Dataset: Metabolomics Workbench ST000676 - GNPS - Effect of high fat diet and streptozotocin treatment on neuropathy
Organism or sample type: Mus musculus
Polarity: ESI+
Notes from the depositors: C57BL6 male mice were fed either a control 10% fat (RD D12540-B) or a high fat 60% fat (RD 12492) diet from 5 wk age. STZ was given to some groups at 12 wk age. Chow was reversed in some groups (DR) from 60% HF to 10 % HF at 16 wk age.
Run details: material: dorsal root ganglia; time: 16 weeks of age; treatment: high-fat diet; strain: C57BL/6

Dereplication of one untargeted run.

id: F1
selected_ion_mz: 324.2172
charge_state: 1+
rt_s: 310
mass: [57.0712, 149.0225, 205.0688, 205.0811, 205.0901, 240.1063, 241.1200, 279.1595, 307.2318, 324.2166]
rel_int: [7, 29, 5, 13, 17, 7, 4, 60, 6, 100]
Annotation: Composition C18H30NO4+; not identified further. (p = 0.98).
Peak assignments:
- m/z 149.0225 C8H5O3+ (loss of C10H25NO)
- m/z 279.1595 C16H23O4+ (loss of C2H7N)
- m/z 324.2166 C18H30NO4+ precursor

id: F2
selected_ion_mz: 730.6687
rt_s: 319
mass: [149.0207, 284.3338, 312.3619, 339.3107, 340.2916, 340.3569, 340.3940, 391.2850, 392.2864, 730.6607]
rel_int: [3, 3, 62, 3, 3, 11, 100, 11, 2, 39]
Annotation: No annotation.

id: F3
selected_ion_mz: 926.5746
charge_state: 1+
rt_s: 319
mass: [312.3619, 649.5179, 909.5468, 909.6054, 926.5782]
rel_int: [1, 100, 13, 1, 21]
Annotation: Ion C49H85NO13P+, likely [M+NH4]+ of C49H81O13P; structure open. Class: Glycerophospholipids. (p = 1.00).
Peak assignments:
- m/z 909.5468 C49H82O13P+ (loss of NH3)
- m/z 926.5782 C49H85NO13P+ precursor

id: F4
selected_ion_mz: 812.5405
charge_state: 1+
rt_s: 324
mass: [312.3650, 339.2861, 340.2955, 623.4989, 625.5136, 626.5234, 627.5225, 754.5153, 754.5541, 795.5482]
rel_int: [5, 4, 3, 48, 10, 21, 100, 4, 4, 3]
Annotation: Composition C44H79NO10P+; not identified further. Class: Glycerophospholipids. (p = 0.93).
Peak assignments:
- m/z 312.3650 C21H46N+
- m/z 626.5234 C37H73NO4P+ (loss of C7H6O6)

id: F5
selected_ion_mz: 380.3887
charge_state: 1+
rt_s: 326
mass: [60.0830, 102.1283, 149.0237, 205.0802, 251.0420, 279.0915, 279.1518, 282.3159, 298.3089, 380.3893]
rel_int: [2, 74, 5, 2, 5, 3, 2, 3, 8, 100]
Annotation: Composition C25H50NO+; not identified further. (p = 0.97).
Peak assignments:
- m/z 102.1283 C6H16N+
- m/z 282.3159 C19H40N+ (loss of C6H10O)
- m/z 298.3089 C19H40NO+ (loss of C6H10)
- m/z 380.3893 C25H50NO+ precursor

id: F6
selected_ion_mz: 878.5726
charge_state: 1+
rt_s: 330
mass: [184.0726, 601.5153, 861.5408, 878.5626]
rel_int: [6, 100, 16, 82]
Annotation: Ion C45H85NO13P+, likely [M+NH4]+ of C45H81O13P; structure open. Class: Glycerophospholipids. (p = 0.95).
Peak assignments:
- m/z 184.0726 C5H15NO4P+

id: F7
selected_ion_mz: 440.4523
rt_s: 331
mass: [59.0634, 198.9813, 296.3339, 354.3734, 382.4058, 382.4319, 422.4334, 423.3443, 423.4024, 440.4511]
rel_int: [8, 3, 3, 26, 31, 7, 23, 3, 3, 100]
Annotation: No annotation.

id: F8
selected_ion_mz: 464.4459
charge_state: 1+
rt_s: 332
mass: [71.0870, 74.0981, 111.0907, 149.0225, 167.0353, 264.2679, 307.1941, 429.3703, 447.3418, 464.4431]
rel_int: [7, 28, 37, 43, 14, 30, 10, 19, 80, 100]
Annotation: Cer 18:1;O2/12:0, C30H59NO3, [M+H-H2O]+; ceramide by its class-specific fragments. Double-bond positions are not determined.
Peak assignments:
- m/z 264.2679 C18H34N+
- m/z 464.4431 C30H58NO2+ precursor

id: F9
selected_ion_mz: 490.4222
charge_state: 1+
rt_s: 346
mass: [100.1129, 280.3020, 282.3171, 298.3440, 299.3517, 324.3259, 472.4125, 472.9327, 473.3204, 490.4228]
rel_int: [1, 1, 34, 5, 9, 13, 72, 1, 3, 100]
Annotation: Composition C31H56NO3+; not identified further. (p = 0.98).
Peak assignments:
- m/z 282.3171 C19H40N+
- m/z 324.3259 C21H42NO+ (loss of C10H14O2)
- m/z 472.4125 C31H54NO2+ (loss of H2O)
- m/z 490.4228 C31H56NO3+ precursor

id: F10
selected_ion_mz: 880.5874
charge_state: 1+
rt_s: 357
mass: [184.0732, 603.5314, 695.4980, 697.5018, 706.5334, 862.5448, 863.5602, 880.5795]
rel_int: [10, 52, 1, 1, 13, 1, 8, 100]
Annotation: Precursor ion composition C45H87NO13P+; no structure assigned.
Peak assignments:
- m/z 184.0732 C5H15NO4P+
- m/z 706.5334 C38H77NO8P+ (loss of C7H10O5)
- m/z 863.5602 C45H84O13P+ (loss of NH3)

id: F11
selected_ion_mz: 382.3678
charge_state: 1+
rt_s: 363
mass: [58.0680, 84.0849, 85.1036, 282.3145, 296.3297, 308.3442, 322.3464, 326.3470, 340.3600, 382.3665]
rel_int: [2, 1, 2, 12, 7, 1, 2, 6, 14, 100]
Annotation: Composition C24H48NO2+; not identified further. (p = 1.00).
Peak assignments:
- m/z 282.3145 C19H40N+ (loss of C5H8O2)
- m/z 296.3297 C20H42N+ (loss of C4H6O2)
- m/z 322.3464 C22H44N+ (loss of C2H4O2)
- m/z 340.3600 C22H46NO+ (loss of C2H2O)
- m/z 382.3665 C24H48NO2+ precursor

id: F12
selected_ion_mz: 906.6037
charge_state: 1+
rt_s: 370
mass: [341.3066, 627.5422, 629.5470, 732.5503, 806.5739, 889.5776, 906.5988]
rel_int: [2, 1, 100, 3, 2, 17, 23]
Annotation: PI 38:3, C47H85O13P, [M+NH4]+; phosphatidylinositol by its class-specific fragments. Sum composition; the individual chains are not resolved.
Peak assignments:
- m/z 889.5776 C47H86O13P+ (loss of NH3)
- m/z 906.5988 C47H89NO13P+ precursor
